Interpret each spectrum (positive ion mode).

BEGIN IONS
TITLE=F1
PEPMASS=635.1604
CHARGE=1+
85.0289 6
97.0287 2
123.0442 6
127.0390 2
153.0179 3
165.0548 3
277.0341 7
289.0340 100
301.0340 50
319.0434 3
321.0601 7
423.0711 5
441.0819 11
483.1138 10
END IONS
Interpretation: Ion C29H31O16+, likely [M+H]+ of C29H30O16; structure open. Confidence 0.96. RT = 117 s.
Fragment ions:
  m/z 483.1138 C21H23O13+
  m/z 441.0819 C22H17O10+
  m/z 423.0711 C22H15O9+
  m/z 321.0601 C15H13O8+
  m/z 301.0340 C15H9O7+
  m/z 289.0340 C14H9O7+
  m/z 277.0341 C13H9O7+
  m/z 123.0442 C7H7O2+
  m/z 85.0289 C4H5O2+

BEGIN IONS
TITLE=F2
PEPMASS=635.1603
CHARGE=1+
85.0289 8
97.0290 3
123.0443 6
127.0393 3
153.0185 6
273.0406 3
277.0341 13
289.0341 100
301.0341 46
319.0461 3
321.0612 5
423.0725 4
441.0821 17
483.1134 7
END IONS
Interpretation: Ion C29H31O16+, likely [M+H]+ of C29H30O16; structure open. Confidence 0.96. RT = 118 s.
Fragment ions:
  m/z 483.1134 C21H23O13+
  m/z 441.0821 C22H17O10+
  m/z 423.0725 C22H15O9+
  m/z 321.0612 C15H13O8+
  m/z 301.0341 C15H9O7+
  m/z 289.0341 C14H9O7+
  m/z 277.0341 C13H9O7+
  m/z 153.0185 C7H5O4+
  m/z 123.0443 C7H7O2+
  m/z 85.0289 C4H5O2+

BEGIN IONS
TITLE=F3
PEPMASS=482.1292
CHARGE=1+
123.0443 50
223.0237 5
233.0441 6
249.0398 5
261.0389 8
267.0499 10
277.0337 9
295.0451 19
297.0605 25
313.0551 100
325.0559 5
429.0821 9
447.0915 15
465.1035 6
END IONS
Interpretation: Ion C21H24NO12+, likely [M+NH4]+ of C21H20O12; structure open. Confidence 0.99. RT = 118 s.
Fragment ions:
  m/z 465.1035 C21H21O12+ (NH3 lost)
  m/z 447.0915 C21H19O11+ (H2O + NH3 lost)
  m/z 429.0821 C21H17O10+ (2 H2O + NH3 lost)
  m/z 325.0559 C14H13O9+
  m/z 313.0551 C13H13O9+
  m/z 297.0605 C13H13O8+
  m/z 295.0451 C13H11O8+
  m/z 277.0337 C13H9O7+
  m/z 267.0499 C12H11O7+
  m/z 261.0389 C13H9O6+
  m/z 249.0398 C12H9O6+
  m/z 233.0441 C12H9O5+
  m/z 223.0237 C10H7O6+
  m/z 123.0443 C7H7O2+

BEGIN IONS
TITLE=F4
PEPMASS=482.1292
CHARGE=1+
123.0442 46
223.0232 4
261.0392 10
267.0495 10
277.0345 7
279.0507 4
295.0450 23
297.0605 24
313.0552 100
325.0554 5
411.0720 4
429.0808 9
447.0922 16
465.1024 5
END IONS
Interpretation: Ion C21H24NO12+, likely [M+NH4]+ of C21H20O12; structure open. Confidence 0.99. RT = 119 s.
Fragment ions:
  m/z 465.1024 C21H21O12+ (NH3 lost)
  m/z 447.0922 C21H19O11+ (H2O + NH3 lost)
  m/z 429.0808 C21H17O10+ (2 H2O + NH3 lost)
  m/z 411.0720 C21H15O9+ (H9NO3 lost)
  m/z 325.0554 C14H13O9+
  m/z 313.0552 C13H13O9+
  m/z 297.0605 C13H13O8+
  m/z 295.0450 C13H11O8+
  m/z 279.0507 C13H11O7+
  m/z 277.0345 C13H9O7+
  m/z 267.0495 C12H11O7+
  m/z 261.0392 C13H9O6+
  m/z 123.0442 C7H7O2+

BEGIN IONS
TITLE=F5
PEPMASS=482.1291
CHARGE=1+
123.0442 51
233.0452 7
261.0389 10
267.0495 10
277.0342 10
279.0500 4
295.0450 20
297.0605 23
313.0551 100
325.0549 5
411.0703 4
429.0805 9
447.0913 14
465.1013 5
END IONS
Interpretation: Ion C21H24NO12+, likely [M+NH4]+ of C21H20O12; structure open. Confidence 0.99. RT = 121 s.
Fragment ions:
  m/z 465.1013 C21H21O12+ (NH3 lost)
  m/z 447.0913 C21H19O11+ (H2O + NH3 lost)
  m/z 429.0805 C21H17O10+ (2 H2O + NH3 lost)
  m/z 411.0703 C21H15O9+ (H9NO3 lost)
  m/z 325.0549 C14H13O9+
  m/z 313.0551 C13H13O9+
  m/z 297.0605 C13H13O8+
  m/z 295.0450 C13H11O8+
  m/z 279.0500 C13H11O7+
  m/z 277.0342 C13H9O7+
  m/z 267.0495 C12H11O7+
  m/z 261.0389 C13H9O6+
  m/z 233.0452 C12H9O5+
  m/z 123.0442 C7H7O2+

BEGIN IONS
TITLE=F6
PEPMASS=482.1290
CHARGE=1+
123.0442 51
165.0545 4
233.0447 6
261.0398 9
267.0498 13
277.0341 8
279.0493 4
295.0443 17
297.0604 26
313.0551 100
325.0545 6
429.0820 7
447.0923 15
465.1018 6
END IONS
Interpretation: Ion C21H24NO12+, likely [M+NH4]+ of C21H20O12; structure open. Confidence 0.99. RT = 123 s.
Fragment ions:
  m/z 465.1018 C21H21O12+ (NH3 lost)
  m/z 447.0923 C21H19O11+ (H2O + NH3 lost)
  m/z 429.0820 C21H17O10+ (2 H2O + NH3 lost)
  m/z 325.0545 C14H13O9+
  m/z 313.0551 C13H13O9+
  m/z 297.0604 C13H13O8+
  m/z 295.0443 C13H11O8+
  m/z 277.0341 C13H9O7+
  m/z 267.0498 C12H11O7+
  m/z 261.0398 C13H9O6+
  m/z 233.0447 C12H9O5+
  m/z 123.0442 C7H7O2+

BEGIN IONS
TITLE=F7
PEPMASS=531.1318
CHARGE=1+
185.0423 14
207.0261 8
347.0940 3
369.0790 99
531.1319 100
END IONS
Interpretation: Ion C20H28NaO15+, likely [M+Na]+ of C20H28O15; structure open. Confidence 0.99. RT = 127 s.
Fragment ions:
  m/z 531.1319 precursor
  m/z 369.0790 C14H18NaO10+
  m/z 207.0261 C8H8NaO5+
  m/z 185.0423 C6H10NaO5+

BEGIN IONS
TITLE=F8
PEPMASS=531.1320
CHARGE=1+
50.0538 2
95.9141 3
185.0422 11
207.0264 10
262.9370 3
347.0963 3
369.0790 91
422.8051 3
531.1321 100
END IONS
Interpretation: Ion C20H28NaO15+, likely [M+Na]+ of C20H28O15; structure open. Confidence 0.99. RT = 128 s.
Fragment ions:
  m/z 531.1321 precursor
  m/z 369.0790 C14H18NaO10+
  m/z 207.0264 C8H8NaO5+
  m/z 185.0422 C6H10NaO5+

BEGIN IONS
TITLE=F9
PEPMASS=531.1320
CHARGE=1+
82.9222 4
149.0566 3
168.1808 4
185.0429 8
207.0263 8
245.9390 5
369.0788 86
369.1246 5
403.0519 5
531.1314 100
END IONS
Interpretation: Ion C20H28NaO15+, likely [M+Na]+ of C20H28O15; structure open. Confidence 0.97. RT = 129 s.
Fragment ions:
  m/z 531.1314 precursor
  m/z 403.0519 C15H15O13+
  m/z 369.0788 C14H18NaO10+
  m/z 207.0263 C8H8NaO5+
  m/z 185.0429 C6H10NaO5+

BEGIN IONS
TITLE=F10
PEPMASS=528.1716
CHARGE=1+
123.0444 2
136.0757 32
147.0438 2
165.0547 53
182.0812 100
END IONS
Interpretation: Precursor ion composition C23H30NO13+; no structure assigned. RT = 137 s.
Fragment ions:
  m/z 182.0812 C9H12NO3+
  m/z 165.0547 C9H9O3+

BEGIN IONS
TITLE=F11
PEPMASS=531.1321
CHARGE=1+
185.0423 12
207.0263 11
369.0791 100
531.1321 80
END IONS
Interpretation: Ion C20H28NaO15+, likely [M+Na]+ of C20H28O15; structure open. Confidence 0.99. RT = 140 s.
Fragment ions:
  m/z 531.1321 precursor
  m/z 369.0791 C14H18NaO10+
  m/z 207.0263 C8H8NaO5+
  m/z 185.0423 C6H10NaO5+

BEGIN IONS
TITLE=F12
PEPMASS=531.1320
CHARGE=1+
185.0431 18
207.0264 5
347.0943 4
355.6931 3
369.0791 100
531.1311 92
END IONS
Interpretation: Ion C20H28NaO15+, likely [M+Na]+ of C20H28O15; structure open. Confidence 0.99. RT = 142 s.
Fragment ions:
  m/z 531.1311 precursor
  m/z 369.0791 C14H18NaO10+
  m/z 207.0264 C8H8NaO5+
  m/z 185.0431 C6H10NaO5+

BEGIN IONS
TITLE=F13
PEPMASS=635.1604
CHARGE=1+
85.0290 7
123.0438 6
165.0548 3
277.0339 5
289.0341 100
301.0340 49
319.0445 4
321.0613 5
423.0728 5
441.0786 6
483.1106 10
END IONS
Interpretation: Ion C29H31O16+, likely [M+H]+ of C29H30O16; structure open. Confidence 0.96. RT = 174 s.
Fragment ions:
  m/z 423.0728 C22H15O9+
  m/z 321.0613 C15H13O8+
  m/z 301.0340 C15H9O7+
  m/z 289.0341 C14H9O7+
  m/z 277.0339 C13H9O7+
  m/z 123.0438 C7H7O2+
  m/z 85.0290 C4H5O2+

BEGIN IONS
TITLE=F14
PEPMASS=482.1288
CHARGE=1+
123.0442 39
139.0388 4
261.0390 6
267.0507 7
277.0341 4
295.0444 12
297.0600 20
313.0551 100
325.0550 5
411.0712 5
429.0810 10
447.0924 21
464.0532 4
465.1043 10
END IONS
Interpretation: Ion C21H24NO12+, likely [M+NH4]+ of C21H20O12; structure open. Confidence 0.99. RT = 182 s.
Fragment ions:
  m/z 465.1043 C21H21O12+ (NH3 lost)
  m/z 447.0924 C21H19O11+ (H2O + NH3 lost)
  m/z 429.0810 C21H17O10+ (2 H2O + NH3 lost)
  m/z 411.0712 C21H15O9+ (H9NO3 lost)
  m/z 325.0550 C14H13O9+
  m/z 313.0551 C13H13O9+
  m/z 297.0600 C13H13O8+
  m/z 295.0444 C13H11O8+
  m/z 277.0341 C13H9O7+
  m/z 267.0507 C12H11O7+
  m/z 261.0390 C13H9O6+
  m/z 123.0442 C7H7O2+

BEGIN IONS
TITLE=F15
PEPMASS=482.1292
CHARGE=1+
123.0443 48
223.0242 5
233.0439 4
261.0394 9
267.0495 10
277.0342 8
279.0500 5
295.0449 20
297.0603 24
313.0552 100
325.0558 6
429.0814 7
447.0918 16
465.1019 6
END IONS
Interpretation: Ion C21H24NO12+, likely [M+NH4]+ of C21H20O12; structure open. Confidence 0.99. RT = 183 s.
Fragment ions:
  m/z 465.1019 C21H21O12+ (NH3 lost)
  m/z 447.0918 C21H19O11+ (H2O + NH3 lost)
  m/z 429.0814 C21H17O10+ (2 H2O + NH3 lost)
  m/z 325.0558 C14H13O9+
  m/z 313.0552 C13H13O9+
  m/z 297.0603 C13H13O8+
  m/z 295.0449 C13H11O8+
  m/z 279.0500 C13H11O7+
  m/z 277.0342 C13H9O7+
  m/z 267.0495 C12H11O7+
  m/z 261.0394 C13H9O6+
  m/z 233.0439 C12H9O5+
  m/z 223.0242 C10H7O6+
  m/z 123.0443 C7H7O2+

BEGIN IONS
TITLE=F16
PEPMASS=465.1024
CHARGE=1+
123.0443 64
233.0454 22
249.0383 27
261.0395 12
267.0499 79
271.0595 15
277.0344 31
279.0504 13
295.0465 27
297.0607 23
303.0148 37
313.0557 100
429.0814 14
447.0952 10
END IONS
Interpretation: The ion is C21H21O12+. Confidence 1.00. RT = 185 s.
Fragment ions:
  m/z 429.0814 C21H17O10+ (2 H2O lost)
  m/z 313.0557 C13H13O9+
  m/z 297.0607 C13H13O8+
  m/z 295.0465 C13H11O8+
  m/z 279.0504 C13H11O7+
  m/z 277.0344 C13H9O7+
  m/z 271.0595 C15H11O5+
  m/z 267.0499 C12H11O7+
  m/z 261.0395 C13H9O6+
  m/z 249.0383 C12H9O6+
  m/z 233.0454 C12H9O5+
  m/z 123.0443 C7H7O2+

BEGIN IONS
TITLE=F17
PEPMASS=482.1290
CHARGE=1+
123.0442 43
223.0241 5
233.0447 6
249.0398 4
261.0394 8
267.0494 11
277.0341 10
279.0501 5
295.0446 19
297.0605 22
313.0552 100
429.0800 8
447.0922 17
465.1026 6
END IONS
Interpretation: Ion C21H24NO12+, likely [M+NH4]+ of C21H20O12; structure open. Confidence 0.99. RT = 186 s.
Fragment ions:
  m/z 465.1026 C21H21O12+ (NH3 lost)
  m/z 447.0922 C21H19O11+ (H2O + NH3 lost)
  m/z 429.0800 C21H17O10+ (2 H2O + NH3 lost)
  m/z 313.0552 C13H13O9+
  m/z 297.0605 C13H13O8+
  m/z 295.0446 C13H11O8+
  m/z 279.0501 C13H11O7+
  m/z 277.0341 C13H9O7+
  m/z 267.0494 C12H11O7+
  m/z 261.0394 C13H9O6+
  m/z 249.0398 C12H9O6+
  m/z 233.0447 C12H9O5+
  m/z 223.0241 C10H7O6+
  m/z 123.0442 C7H7O2+

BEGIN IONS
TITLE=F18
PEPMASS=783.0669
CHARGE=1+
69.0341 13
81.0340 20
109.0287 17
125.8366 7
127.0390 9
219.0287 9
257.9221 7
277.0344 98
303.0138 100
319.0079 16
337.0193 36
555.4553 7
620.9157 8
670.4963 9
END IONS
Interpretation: The ion is C34H23O22+. Confidence 0.99. RT = 189 s.
Fragment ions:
  m/z 337.0193 C14H9O10+
  m/z 277.0344 C13H9O7+
  m/z 219.0287 C11H7O5+
  m/z 127.0390 C6H7O3+
  m/z 109.0287 C6H5O2+
  m/z 81.0340 C5H5O+
  m/z 69.0341 C4H5O+

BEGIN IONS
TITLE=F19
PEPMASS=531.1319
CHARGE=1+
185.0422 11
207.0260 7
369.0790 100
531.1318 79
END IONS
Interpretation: Ion C20H28NaO15+, likely [M+Na]+ of C20H28O15; structure open. Confidence 0.99. RT = 196 s.
Fragment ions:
  m/z 531.1318 precursor
  m/z 369.0790 C14H18NaO10+
  m/z 207.0260 C8H8NaO5+
  m/z 185.0422 C6H10NaO5+

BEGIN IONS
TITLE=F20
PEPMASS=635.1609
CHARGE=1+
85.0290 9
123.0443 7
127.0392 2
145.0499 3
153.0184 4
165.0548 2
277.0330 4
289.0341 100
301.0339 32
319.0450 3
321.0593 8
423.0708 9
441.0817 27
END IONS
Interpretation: Ion C29H31O16+, likely [M+H]+ of C29H30O16; structure open. Confidence 0.96. RT = 196 s.
Fragment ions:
  m/z 441.0817 C22H17O10+
  m/z 423.0708 C22H15O9+
  m/z 321.0593 C15H13O8+
  m/z 301.0339 C15H9O7+
  m/z 289.0341 C14H9O7+
  m/z 153.0184 C7H5O4+
  m/z 123.0443 C7H7O2+
  m/z 85.0290 C4H5O2+

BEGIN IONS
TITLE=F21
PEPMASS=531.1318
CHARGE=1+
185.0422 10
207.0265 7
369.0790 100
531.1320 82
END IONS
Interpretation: Ion C20H28NaO15+, likely [M+Na]+ of C20H28O15; structure open. Confidence 0.99. RT = 197 s.
Fragment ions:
  m/z 531.1320 precursor
  m/z 369.0790 C14H18NaO10+
  m/z 207.0265 C8H8NaO5+
  m/z 185.0422 C6H10NaO5+

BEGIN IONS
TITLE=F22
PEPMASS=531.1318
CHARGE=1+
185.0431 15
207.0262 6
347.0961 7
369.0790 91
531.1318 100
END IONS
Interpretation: Ion C20H28NaO15+, likely [M+Na]+ of C20H28O15; structure open. Confidence 0.99. RT = 198 s.
Fragment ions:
  m/z 531.1318 precursor
  m/z 369.0790 C14H18NaO10+
  m/z 207.0262 C8H8NaO5+
  m/z 185.0431 C6H10NaO5+

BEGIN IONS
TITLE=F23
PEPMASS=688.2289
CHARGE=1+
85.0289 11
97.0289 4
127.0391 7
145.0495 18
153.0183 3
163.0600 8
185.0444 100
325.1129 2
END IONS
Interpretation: Ion C26H42NO20+, likely [M+NH4]+ of C26H38O20; structure open. Class: Tannins. Confidence 0.99. RT = 203 s.
Fragment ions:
  m/z 185.0444 C8H9O5+
  m/z 163.0600 C6H11O5+
  m/z 145.0495 C6H9O4+
  m/z 127.0391 C6H7O3+
  m/z 85.0289 C4H5O2+

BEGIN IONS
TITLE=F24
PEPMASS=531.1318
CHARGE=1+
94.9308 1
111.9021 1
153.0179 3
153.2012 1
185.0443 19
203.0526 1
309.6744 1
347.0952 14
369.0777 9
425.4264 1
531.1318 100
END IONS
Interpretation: Ion C20H28NaO15+, likely [M+Na]+ of C20H28O15; structure open. Confidence 0.97. RT = 204 s.
Fragment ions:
  m/z 531.1318 precursor
  m/z 369.0777 C14H18NaO10+
  m/z 347.0952 C12H20NaO10+
  m/z 203.0526 C6H12NaO6+
  m/z 185.0443 C8H9O5+
  m/z 153.0179 C7H5O4+

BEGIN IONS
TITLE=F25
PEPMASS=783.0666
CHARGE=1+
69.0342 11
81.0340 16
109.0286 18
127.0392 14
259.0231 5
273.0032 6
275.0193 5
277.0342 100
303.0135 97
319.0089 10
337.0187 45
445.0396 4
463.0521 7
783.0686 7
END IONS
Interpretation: Ion C34H23O22+, likely [M+H]+ of C34H22O22; structure open. Confidence 0.72. RT = 205 s.
Fragment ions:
  m/z 783.0686 precursor
  m/z 463.0521 C20H15O13+
  m/z 445.0396 C20H13O12+
  m/z 337.0187 C14H9O10+
  m/z 277.0342 C13H9O7+
  m/z 275.0193 C13H7O7+
  m/z 259.0231 C13H7O6+
  m/z 127.0392 C6H7O3+
  m/z 109.0286 C6H5O2+
  m/z 81.0340 C5H5O+
  m/z 69.0342 C4H5O+

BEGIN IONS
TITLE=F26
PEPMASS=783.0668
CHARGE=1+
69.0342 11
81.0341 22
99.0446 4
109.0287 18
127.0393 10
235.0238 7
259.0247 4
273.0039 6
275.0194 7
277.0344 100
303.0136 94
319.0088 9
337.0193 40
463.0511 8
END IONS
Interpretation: Ion C34H23O22+, likely [M+H]+ of C34H22O22; structure open. Confidence 0.72. RT = 208 s.
Fragment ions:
  m/z 463.0511 C20H15O13+
  m/z 337.0193 C14H9O10+
  m/z 277.0344 C13H9O7+
  m/z 275.0194 C13H7O7+
  m/z 235.0238 C11H7O6+
  m/z 127.0393 C6H7O3+
  m/z 109.0287 C6H5O2+
  m/z 81.0341 C5H5O+
  m/z 69.0342 C4H5O+

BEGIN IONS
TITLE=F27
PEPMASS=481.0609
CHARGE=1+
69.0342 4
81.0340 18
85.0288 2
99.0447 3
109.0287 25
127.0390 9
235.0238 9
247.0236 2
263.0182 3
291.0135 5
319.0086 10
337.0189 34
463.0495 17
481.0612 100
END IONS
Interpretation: The ion is C20H17O14+. Confidence 0.96. RT = 208 s.
Fragment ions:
  m/z 481.0612 precursor
  m/z 463.0495 C20H15O13+ (H2O lost)
  m/z 337.0189 C14H9O10+
  m/z 291.0135 C13H7O8+
  m/z 263.0182 C12H7O7+
  m/z 247.0236 C12H7O6+
  m/z 235.0238 C11H7O6+
  m/z 127.0390 C6H7O3+
  m/z 109.0287 C6H5O2+
  m/z 99.0447 C5H7O2+
  m/z 85.0288 C4H5O2+
  m/z 81.0340 C5H5O+
  m/z 69.0342 C4H5O+

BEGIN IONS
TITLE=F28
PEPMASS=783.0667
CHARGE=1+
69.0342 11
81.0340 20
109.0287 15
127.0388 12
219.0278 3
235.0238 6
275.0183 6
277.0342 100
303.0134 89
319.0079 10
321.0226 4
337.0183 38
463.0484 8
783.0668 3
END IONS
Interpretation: Ion C34H23O22+, likely [M+H]+ of C34H22O22; structure open. Confidence 0.72. RT = 209 s.
Fragment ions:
  m/z 783.0668 precursor
  m/z 337.0183 C14H9O10+
  m/z 277.0342 C13H9O7+
  m/z 275.0183 C13H7O7+
  m/z 235.0238 C11H7O6+
  m/z 127.0388 C6H7O3+
  m/z 109.0287 C6H5O2+
  m/z 81.0340 C5H5O+
  m/z 69.0342 C4H5O+

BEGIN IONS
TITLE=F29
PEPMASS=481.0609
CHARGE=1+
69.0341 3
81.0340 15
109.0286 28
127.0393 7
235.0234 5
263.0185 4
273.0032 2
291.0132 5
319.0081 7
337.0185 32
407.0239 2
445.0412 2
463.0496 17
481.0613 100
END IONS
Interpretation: The ion is C20H17O14+. Class: Tannins. Confidence 0.96. RT = 209 s.
Fragment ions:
  m/z 481.0613 precursor
  m/z 463.0496 C20H15O13+ (H2O lost)
  m/z 445.0412 C20H13O12+ (2 H2O lost)
  m/z 407.0239 C17H11O12+ (C3H6O2 lost)
  m/z 337.0185 C14H9O10+
  m/z 291.0132 C13H7O8+
  m/z 263.0185 C12H7O7+
  m/z 235.0234 C11H7O6+
  m/z 127.0393 C6H7O3+
  m/z 109.0286 C6H5O2+
  m/z 81.0340 C5H5O+
  m/z 69.0341 C4H5O+

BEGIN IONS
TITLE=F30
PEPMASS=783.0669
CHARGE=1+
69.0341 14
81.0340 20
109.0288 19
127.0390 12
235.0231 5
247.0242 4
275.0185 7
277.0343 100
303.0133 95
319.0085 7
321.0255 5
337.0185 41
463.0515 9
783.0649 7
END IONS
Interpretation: The ion is C34H23O22+. Confidence 0.99. RT = 210 s.
Fragment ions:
  m/z 783.0649 precursor
  m/z 463.0515 C20H15O13+
  m/z 337.0185 C14H9O10+
  m/z 321.0255 C14H9O9+
  m/z 277.0343 C13H9O7+
  m/z 275.0185 C13H7O7+
  m/z 247.0242 C12H7O6+
  m/z 235.0231 C11H7O6+
  m/z 127.0390 C6H7O3+
  m/z 109.0288 C6H5O2+
  m/z 81.0340 C5H5O+
  m/z 69.0341 C4H5O+

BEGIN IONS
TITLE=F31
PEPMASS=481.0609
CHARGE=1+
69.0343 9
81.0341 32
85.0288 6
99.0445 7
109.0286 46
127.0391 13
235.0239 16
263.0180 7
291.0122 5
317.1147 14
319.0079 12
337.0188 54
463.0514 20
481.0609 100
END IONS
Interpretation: The ion is C20H17O14+. Confidence 0.96. RT = 211 s.
Fragment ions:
  m/z 481.0609 precursor
  m/z 463.0514 C20H15O13+ (H2O lost)
  m/z 337.0188 C14H9O10+
  m/z 263.0180 C12H7O7+
  m/z 235.0239 C11H7O6+
  m/z 127.0391 C6H7O3+
  m/z 109.0286 C6H5O2+
  m/z 99.0445 C5H7O2+
  m/z 85.0288 C4H5O2+
  m/z 81.0341 C5H5O+
  m/z 69.0343 C4H5O+

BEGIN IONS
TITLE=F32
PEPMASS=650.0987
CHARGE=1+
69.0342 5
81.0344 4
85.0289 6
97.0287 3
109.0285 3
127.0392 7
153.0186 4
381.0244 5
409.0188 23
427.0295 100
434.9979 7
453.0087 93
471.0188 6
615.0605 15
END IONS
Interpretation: Ion C27H24NO18+, likely [M+NH4]+ of C27H20O18; structure open. Confidence 0.98. RT = 211 s.
Fragment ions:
  m/z 615.0605 C27H19O17+ (H2O + NH3 lost)
  m/z 471.0188 C21H11O13+
  m/z 427.0295 C20H11O11+
  m/z 153.0186 C7H5O4+
  m/z 127.0392 C6H7O3+
  m/z 85.0289 C4H5O2+
  m/z 69.0342 C4H5O+

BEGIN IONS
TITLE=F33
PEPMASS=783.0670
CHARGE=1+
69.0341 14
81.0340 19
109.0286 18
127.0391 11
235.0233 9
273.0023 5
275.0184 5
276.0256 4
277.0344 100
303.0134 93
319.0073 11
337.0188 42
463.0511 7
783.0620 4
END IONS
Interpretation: The ion is C34H23O22+. Confidence 0.99. RT = 212 s.
Fragment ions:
  m/z 783.0620 precursor
  m/z 463.0511 C20H15O13+
  m/z 337.0188 C14H9O10+
  m/z 277.0344 C13H9O7+
  m/z 275.0184 C13H7O7+
  m/z 235.0233 C11H7O6+
  m/z 127.0391 C6H7O3+
  m/z 109.0286 C6H5O2+
  m/z 81.0340 C5H5O+
  m/z 69.0341 C4H5O+

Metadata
Source: Rosa carolina
Instrument: Orbitrap Fusion
Setting: botanical garden, adult live plants
Material: leaf
Title: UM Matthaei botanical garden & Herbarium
Keywords: Plant peptides
